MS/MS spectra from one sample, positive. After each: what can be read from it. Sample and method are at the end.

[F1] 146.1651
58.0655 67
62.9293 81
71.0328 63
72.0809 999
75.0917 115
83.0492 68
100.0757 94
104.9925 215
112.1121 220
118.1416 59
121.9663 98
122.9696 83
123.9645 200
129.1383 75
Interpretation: [M+H]+ of C7H19N3: spermidine, NCCCCNCCCN, or an isomer much like it. Retention time: 70 s. Collision energy 40.
Annotated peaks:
- 129.1383 = C7H17N2+ loss of NH3
- 75.0917 = C3H11N2+ loss of C4H9N
- 72.0809 = C4H10N+ loss of C3H10N2
- 58.0655 = C3H8N+ loss of C4H12N2
Possible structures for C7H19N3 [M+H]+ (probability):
- 0.49 spermidine, NCCCCNCCCN
- 0.51 other

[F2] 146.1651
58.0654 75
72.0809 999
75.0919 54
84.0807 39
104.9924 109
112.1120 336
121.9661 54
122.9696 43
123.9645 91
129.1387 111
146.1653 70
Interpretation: Level 2: spermidine | C7H19N3 | [M+H]+ | NCCCCNCCCN. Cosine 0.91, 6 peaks. Retention time: 143 s. Collision energy 40.
Annotated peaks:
- 146.1653 = precursor
- 129.1387 = C7H17N2+ loss of NH3
- 75.0919 = C3H11N2+ loss of C4H9N
- 72.0809 = C4H10N+ from *CCCCN
- 58.0654 = C3H8N+ loss of C4H12N2

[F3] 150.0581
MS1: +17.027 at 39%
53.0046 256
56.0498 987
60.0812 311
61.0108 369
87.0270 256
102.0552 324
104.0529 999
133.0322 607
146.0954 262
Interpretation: [M+H]+, C5H11NO2S, CSCCC(N)C(=O)O, Methionine [level 2]. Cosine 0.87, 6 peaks. Retention time: 451 s. Collision energy 40.
Annotated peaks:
- 133.0322 = C5H9O2S+ loss of NH3
- 104.0529 = C4H10NS+ loss of CH2O2
- 102.0552 = C4H8NO2+ loss of CH4S
- 87.0270 = C4H7S+ loss of CH5NO2
- 61.0108 = C2H5S+ loss of C3H7NO2
- 56.0498 = C3H6N+ loss of C2H6O2S

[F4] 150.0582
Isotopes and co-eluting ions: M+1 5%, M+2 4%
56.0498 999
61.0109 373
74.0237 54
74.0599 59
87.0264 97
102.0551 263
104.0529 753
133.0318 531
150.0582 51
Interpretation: Methionine, C5H11NO2S, [M+H]+, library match (level 2). SMILES CSCCC(N)C(=O)O. Retention time: 486 s. Collision energy 40.
Annotated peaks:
- 150.0582 = precursor
- 133.0318 = C5H9O2S+ loss of NH3
- 104.0529 = C4H10NS+ loss of CH2O2
- 102.0551 = C4H8NO2+ loss of CH4S
- 87.0264 = C4H7S+ loss of CH5NO2
- 74.0599 = C3H8NO+ loss of C2H4OS
- 74.0237 = C2H4NO2+ loss of C3H8S
- 61.0109 = C2H5S+ loss of C3H7NO2
- 56.0498 = C3H6N+ loss of C2H6O2S

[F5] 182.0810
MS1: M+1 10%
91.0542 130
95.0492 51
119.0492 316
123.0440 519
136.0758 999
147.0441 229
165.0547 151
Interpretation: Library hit: Tyrosine; C9H11NO3; [M+H]+; NC(Cc1ccc(O)cc1)C(=O)O. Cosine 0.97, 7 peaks. Retention time: 508 s. Collision energy 40.
Annotated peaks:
- 165.0547 = C9H9O3+ loss of NH3
- 147.0441 = C9H7O2+ loss of H2O + NH3
- 136.0758 = C8H10NO+ loss of CH2O2
- 123.0440 = C7H7O2+ loss of C2H5NO
- 119.0492 = C8H7O+ loss of CH5NO2
- 95.0492 = C6H7O+ loss of C3H5NO2
- 91.0542 = C7H7+ loss of C2H5NO3

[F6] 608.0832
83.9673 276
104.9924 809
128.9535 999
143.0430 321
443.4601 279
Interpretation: No confident match or formula. Retention time: 581 s. Collision energy 40.

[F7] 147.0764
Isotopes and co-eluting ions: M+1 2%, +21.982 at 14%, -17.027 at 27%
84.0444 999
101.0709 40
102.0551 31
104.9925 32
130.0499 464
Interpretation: Glutamine, NC(=O)CCC(N)C(=O)O; C5H10N2O3, [M+H]+. No standard was run. Likely class: Carboxylic acids and derivatives. Retention time: 632 s. Collision energy 40.
Annotated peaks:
- 130.0499 = C5H8NO3+ loss of NH3
- 84.0444 = C4H6NO+ loss of CH5NO2
Possible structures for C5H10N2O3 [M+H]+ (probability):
- 0.91 Glutamine, NC(=O)CCC(N)C(=O)O
- 0.09 other

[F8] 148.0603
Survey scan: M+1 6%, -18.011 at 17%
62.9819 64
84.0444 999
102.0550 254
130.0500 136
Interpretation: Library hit: glutamic acid; C5H9NO4; [M+H]+; NC(CCC(=O)O)C(=O)O. Retention time: 682 s. Collision energy 40.
Annotated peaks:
- 130.0500 = C5H8NO3+ loss of H2O
- 102.0550 = C4H8NO2+ loss of CH2O2
- 84.0444 = C4H6NO+ loss of CH2O2 + H2O

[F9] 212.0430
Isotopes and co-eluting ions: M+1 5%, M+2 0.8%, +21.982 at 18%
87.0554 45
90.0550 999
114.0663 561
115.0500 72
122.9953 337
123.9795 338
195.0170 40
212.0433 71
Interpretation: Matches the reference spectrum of Phosphocreatine. Formula C4H10N3O5P, ion [M+H]+, structure CN(CC(=O)O)C(=N)NP(=O)(O)O. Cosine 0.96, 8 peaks. Retention time: 762 s. Collision energy 40.
Annotated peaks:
- 212.0433 = precursor
- 195.0170 = C4H8N2O5P+ loss of NH3
- 123.9795 = CH3NO4P+ loss of C3H8N2O
- 115.0500 = C4H7N2O2+ from *C(=N)N(C)CC(=O)O
- 114.0663 = C4H8N3O+ loss of H3PO4
- 90.0550 = C3H8NO2+ loss of CH3N2O3P
- 87.0554 = C3H7N2O+ loss of CH4NO4P

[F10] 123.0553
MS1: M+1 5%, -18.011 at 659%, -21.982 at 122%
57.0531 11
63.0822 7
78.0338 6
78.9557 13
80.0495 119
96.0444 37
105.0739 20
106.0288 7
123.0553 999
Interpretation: Nicotinamide, NC(=O)c1cccnc1; C6H6N2O, [M+H]+. No standard was run. Retention time: 862 s. Collision energy 40.
Annotated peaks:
- 123.0553 = precursor
- 106.0288 = C6H4NO+ loss of NH3
- 96.0444 = C5H6NO+ loss of HCN
- 80.0495 = C5H6N+ loss of HNCO
- 78.0338 = C5H4N+ loss of CH3NO
Possible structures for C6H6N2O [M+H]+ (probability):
- 0.92 Nicotinamide, NC(=O)c1cccnc1
- 0.08 other

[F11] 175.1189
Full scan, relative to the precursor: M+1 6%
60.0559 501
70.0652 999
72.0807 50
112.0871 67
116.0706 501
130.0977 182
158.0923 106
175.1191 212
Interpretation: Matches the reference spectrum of Arginine. Formula C6H14N4O2, ion [M+H]+, structure N=C(N)NCCCC(N)C(=O)O. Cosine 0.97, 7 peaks. Retention time: 877 s. Collision energy 40.
Annotated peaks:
- 175.1191 = precursor
- 158.0923 = C6H12N3O2+ loss of NH3
- 130.0977 = C5H12N3O+ loss of CH3NO
- 116.0706 = C5H10NO2+ from *CCCC(N)C(=O)O
- 112.0871 = C5H10N3+ loss of CH5NO2
- 72.0807 = C4H10N+ loss of C2H5N3O2
- 70.0652 = C4H8N+ loss of C2H7N3O2

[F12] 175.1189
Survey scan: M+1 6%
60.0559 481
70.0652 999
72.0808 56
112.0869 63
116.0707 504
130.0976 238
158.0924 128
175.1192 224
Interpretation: [M+H]+, C6H14N4O2, N=C(N)NCCCC(N)C(=O)O, Arginine [level 2]. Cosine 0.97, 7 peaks. Retention time: 901 s. Collision energy 40.
Annotated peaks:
- 175.1192 = precursor
- 158.0924 = C6H12N3O2+ loss of NH3
- 130.0976 = C5H12N3O+ loss of CH3NO
- 116.0707 = C5H10NO2+ from *CCCC(N)C(=O)O
- 112.0869 = C5H10N3+ loss of CH5NO2
- 72.0808 = C4H10N+ loss of C2H5N3O2
- 70.0652 = C4H8N+ loss of C2H7N3O2

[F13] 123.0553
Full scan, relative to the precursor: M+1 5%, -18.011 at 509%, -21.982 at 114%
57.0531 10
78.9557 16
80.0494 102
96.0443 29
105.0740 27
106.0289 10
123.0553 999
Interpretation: Nicotinamide, NC(=O)c1cccnc1; C6H6N2O, [M+H]+. No standard was run. Retention time: 910 s. Collision energy 40.
Annotated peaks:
- 123.0553 = precursor
- 106.0289 = C6H4NO+ loss of NH3
- 96.0443 = C5H6NO+ loss of HCN
- 80.0494 = C5H6N+ loss of HNCO
Possible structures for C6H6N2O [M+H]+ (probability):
- 0.92 Nicotinamide, NC(=O)c1cccnc1
- 0.08 other

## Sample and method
Sample origin: Mus musculus
Mass spectrometer: Thermo Q Exactive Plus Orbitrap
Genotype: ApoE knockout
Material: bone marrow-derived macrophages
Treatment: untreated
This injection: chromatography: HILIC; XBridge Amide (100 x 4.6mm, 3.5um)
Study: Apolipoprotein E suppresses hyperlipidemia-driven hematopoiesis & inflammation by controlling mitochondrial metabolism
